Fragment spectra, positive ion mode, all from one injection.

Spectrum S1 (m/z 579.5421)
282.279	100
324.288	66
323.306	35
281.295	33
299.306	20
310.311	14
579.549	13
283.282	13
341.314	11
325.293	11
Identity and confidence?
Ion C36H71N2O3+, likely [M+H]+ of C36H70N2O3; structure open. Class: Fatty Acyls. Eluted at 6.5 min.
Structure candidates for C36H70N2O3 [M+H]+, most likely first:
CCCCCCCCCCCCCCCC(=O)NCCN(C(C)=O)C(=O)CCCCCCCCCCCCCCC (in silico) (0.22)
other (0.78)
Peaks:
579.549 precursor
341.314 C20H41N2O2+
324.288 C20H38NO2+
323.306 C20H39N2O+
310.311 C20H40NO+
299.306 C18H39N2O+
282.279 C18H36NO+
281.295 C18H37N2+

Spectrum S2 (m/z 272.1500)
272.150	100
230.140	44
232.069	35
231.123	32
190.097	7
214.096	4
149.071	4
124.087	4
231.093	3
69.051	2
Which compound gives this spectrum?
Unassigned. Eluted at 7.1 min.

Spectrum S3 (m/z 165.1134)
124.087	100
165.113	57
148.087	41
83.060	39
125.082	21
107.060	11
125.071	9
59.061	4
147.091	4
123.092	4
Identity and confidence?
Composition C8H13N4+; not identified further. Eluted at 7.7 min.
Peaks:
165.113 precursor
148.087 C8H10N3+ (loss of NH3)
125.082 C5H9N4+ (loss of C3H4)
124.087 C6H10N3+ (loss of C2H3N)
123.092 C7H11N2+ (loss of CH2N2)
107.060 C6H7N2+ (loss of C2H6N2)
83.060 C4H7N2+ (loss of C4H6N2)
59.061 C2H7N2+

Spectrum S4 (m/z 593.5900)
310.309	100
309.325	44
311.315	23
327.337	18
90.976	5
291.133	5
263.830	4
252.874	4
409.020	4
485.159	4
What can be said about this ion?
Unassigned. Eluted at 7.6 min.

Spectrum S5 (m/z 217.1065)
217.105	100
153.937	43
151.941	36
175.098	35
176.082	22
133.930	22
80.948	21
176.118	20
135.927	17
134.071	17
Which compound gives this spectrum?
Unknown. Eluted at 7.3 min.

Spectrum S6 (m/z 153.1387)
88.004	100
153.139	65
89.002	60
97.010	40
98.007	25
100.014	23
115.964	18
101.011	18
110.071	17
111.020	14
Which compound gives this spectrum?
No annotation. Eluted at 7.2 min.

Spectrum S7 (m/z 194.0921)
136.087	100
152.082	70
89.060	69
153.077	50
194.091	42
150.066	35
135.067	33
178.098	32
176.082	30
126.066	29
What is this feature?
Composition C9H12N3O2+; not identified further. Eluted at 7.1 min.
Peaks:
194.091 precursor
176.082 C9H10N3O+ (loss of H2O)
152.082 C7H10N3O+ (loss of C2H2O)
150.066 C7H8N3O+ (loss of C2H4O)
136.087 C7H10N3+ (loss of C2H2O2)
126.066 C5H8N3O+ (loss of C4H4O)

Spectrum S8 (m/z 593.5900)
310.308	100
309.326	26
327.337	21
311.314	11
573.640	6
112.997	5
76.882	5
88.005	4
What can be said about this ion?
Not annotated. Eluted at 6.4 min.

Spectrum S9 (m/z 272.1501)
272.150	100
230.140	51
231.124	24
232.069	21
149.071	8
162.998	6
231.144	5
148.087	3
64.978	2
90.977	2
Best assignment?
No confident match or formula. Eluted at 7.5 min.

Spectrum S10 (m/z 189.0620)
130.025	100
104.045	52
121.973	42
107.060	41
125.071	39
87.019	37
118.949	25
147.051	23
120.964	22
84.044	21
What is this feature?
Ion C5H9N4O4+, likely [M+H]+ of C5H8N4O4; structure open. Eluted at 5.9 min.
Peaks:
130.025 C3H4N3O3+ (loss of C2H5NO)
87.019 C2H3N2O2+
84.044 C4H6NO+

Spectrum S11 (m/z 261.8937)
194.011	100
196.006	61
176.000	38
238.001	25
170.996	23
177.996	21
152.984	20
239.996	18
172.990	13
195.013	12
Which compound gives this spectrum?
Not annotated. Eluted at 6.7 min.

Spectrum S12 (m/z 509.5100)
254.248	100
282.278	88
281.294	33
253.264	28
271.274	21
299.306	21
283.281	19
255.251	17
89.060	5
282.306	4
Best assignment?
No annotation. Eluted at 7.1 min.

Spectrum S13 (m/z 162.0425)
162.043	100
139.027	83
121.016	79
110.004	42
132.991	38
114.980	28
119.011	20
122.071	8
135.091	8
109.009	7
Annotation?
Not annotated. Eluted at 6.2 min.

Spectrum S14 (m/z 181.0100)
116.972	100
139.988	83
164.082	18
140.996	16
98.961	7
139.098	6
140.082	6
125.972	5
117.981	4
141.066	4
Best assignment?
Not annotated. Eluted at 6.0 min.

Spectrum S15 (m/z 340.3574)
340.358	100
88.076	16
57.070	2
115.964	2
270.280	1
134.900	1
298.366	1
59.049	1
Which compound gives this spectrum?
Ion C22H46NO+, likely [M+H]+ of C22H45NO; structure open. Eluted at 6.2 min.
Structure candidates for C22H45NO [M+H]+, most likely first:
4-octadecylmorpholine, CCCCCCCCCCCCCCCCCCN1CCOCC1 (0.07)
N-octadecylbutanamide, CCCCCCCCCCCCCCCCCCNC(=O)CCC (0.05)
2-methyl-N-octadecylpropanamide, CCCCCCCCCCCCCCCCCCNC(=O)C(C)C (0.05)
other (0.83)
Peaks:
340.358 precursor
270.280 C17H36NO+ (loss of C5H10)
88.076 C4H10NO+
59.049 C3H7O+
57.070 C4H9+

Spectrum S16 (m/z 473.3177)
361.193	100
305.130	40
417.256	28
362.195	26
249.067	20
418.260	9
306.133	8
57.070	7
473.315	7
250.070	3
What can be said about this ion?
Ion C29H46O3P+, likely [M+H]+ of C29H45O3P; structure open. Class: Benzene and substituted derivatives. Eluted at 6.0 min.
Structure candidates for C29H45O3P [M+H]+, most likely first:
CC(C)(C)c1ccc(OP(C)(=O)Oc2ccc(C(C)(C)C)cc2C(C)(C)C)c(C(C)(C)C)c1 (0.25)
bis(2,4-ditert-butylphenyl) methyl phosphite, COP(Oc1ccc(C(C)(C)C)cc1C(C)(C)C)Oc1ccc(C(C)(C)C)cc1C(C)(C)C (0.14)
Cc1cc(C(C)(C)C)c(OP(O)Oc2ccc(C(C)(C)C)cc2C(C)(C)C)c(C(C)(C)C)c1 (0.11)
other (0.50)
Peaks:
473.315 precursor
417.256 C25H38O3P+ (loss of C4H8)
361.193 C21H30O3P+
305.130 C17H22O3P+
249.067 C13H14O3P+
57.070 C4H9+

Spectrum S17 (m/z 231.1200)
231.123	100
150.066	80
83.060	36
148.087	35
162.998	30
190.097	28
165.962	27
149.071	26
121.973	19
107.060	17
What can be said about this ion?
Unknown. Eluted at 7.5 min.

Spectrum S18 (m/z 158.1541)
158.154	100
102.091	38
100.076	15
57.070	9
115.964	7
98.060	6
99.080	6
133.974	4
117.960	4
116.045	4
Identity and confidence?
Ion C9H20NO+, likely [M+H]+ of C9H19NO; structure open. Eluted at 6.2 min.
Peaks:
158.154 precursor
102.091 C5H12NO+ (loss of C4H8)
100.076 C5H10NO+ (loss of C4H10)
99.080 C6H11O+ (loss of C3H9N)
57.070 C4H9+

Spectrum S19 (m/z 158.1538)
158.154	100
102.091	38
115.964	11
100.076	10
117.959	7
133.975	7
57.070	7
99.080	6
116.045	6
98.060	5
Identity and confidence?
Ion C9H20NO+, likely [M+H]+ of C9H19NO; structure open. Eluted at 6.6 min.
Peaks:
158.154 precursor
102.091 C5H12NO+ (loss of C4H8)
100.076 C5H10NO+ (loss of C4H10)
99.080 C6H11O+ (loss of C3H9N)
57.070 C4H9+

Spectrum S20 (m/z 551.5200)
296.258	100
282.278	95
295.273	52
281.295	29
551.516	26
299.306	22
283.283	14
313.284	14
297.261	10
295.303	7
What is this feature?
Unknown. Eluted at 6.2 min.

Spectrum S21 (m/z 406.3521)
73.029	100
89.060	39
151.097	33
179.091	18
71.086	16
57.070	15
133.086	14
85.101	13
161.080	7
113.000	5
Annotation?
Ion C22H48NO5+, likely [M+NH4]+ of C22H44O5; structure open. Eluted at 5.9 min.
Structure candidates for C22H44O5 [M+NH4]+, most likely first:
CCCCCCCCCCCCCCCOCCOCCOCCOC=O (in silico) (0.16)
other (0.84)
Peaks:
179.091 C7H15O5+
161.080 C7H13O4+
151.097 C6H15O4+
85.101 C6H13+
73.029 C3H5O2+
71.086 C5H11+
57.070 C4H9+

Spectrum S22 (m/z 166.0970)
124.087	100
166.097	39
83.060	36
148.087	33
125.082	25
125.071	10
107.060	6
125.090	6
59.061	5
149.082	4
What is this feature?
Composition C8H12N3O+; not identified further. Eluted at 7.7 min.
Peaks:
166.097 precursor
148.087 C8H10N3+ (loss of H2O)
125.071 C6H9N2O+ (loss of C2H3N)
124.087 C6H10N3+ (loss of C2H2O)
107.060 C6H7N2+ (loss of C2H5NO)
83.060 C4H7N2+ (loss of C4H5NO)
59.061 C2H7N2+

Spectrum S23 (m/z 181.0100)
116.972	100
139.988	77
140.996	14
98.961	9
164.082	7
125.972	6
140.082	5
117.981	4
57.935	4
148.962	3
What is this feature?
Not annotated. Eluted at 7.0 min.

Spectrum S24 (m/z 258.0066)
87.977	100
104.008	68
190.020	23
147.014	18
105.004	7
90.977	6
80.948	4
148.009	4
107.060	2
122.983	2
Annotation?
Unknown. Eluted at 7.6 min.

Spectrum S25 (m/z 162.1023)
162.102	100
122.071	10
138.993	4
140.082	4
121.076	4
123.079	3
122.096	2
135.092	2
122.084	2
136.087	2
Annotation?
Composition C9H12N3+; not identified further. Eluted at 7.7 min.
Peaks:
162.102 precursor
136.087 C7H10N3+ (loss of C2H2)
135.092 C8H11N2+ (loss of HCN)
122.096 C8H12N+ (loss of CN2)
122.071 C6H8N3+ (loss of C3H4)
121.076 C7H9N2+ (loss of C2H3N)

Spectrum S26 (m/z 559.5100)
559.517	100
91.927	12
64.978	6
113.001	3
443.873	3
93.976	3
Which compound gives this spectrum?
No confident match or formula. Eluted at 7.4 min.

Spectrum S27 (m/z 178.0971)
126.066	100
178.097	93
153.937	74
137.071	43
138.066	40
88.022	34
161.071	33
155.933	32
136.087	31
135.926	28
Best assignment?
Composition C9H12N3O+; not identified further. Eluted at 6.8 min.
Peaks:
178.097 precursor
161.071 C9H9N2O+ (loss of NH3)
138.066 C6H8N3O+ (loss of C3H4)
137.071 C7H9N2O+ (loss of C2H3N)
136.087 C7H10N3+ (loss of C2H2O)
126.066 C5H8N3O+ (loss of C4H4)

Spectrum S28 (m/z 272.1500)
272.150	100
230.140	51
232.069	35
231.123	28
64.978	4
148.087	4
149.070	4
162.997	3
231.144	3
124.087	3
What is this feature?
No confident match or formula. Eluted at 7.3 min.

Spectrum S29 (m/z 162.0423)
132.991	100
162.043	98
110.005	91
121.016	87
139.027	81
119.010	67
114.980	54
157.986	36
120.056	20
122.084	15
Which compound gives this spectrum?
No confident match or formula. Eluted at 6.7 min.

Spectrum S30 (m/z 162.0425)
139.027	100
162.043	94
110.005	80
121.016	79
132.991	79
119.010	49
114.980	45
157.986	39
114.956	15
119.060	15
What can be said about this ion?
Unassigned. Eluted at 6.9 min.

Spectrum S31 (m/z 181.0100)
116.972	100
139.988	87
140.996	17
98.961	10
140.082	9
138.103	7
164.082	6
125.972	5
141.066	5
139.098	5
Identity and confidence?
Not annotated. Eluted at 7.4 min.

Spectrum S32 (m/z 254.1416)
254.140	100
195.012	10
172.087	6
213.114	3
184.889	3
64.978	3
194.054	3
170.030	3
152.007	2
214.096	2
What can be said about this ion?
No confident match or formula. Eluted at 7.4 min.

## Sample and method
Sample origin: Mus musculus
Instrument: Q Exactive
Preparation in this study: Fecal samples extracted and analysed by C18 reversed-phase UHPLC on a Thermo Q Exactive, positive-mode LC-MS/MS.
Medium: regular chow diet
Strain: C57BL/6N
Time: before sleep disruption
Material: feces
Treatment: sleep disruption
Method: C18 RP UHPLC, Q Exactive, positive mode
Latitude and longitude as deposited: 42.06 N, 87.67 W
Study: ONR MouseStudy
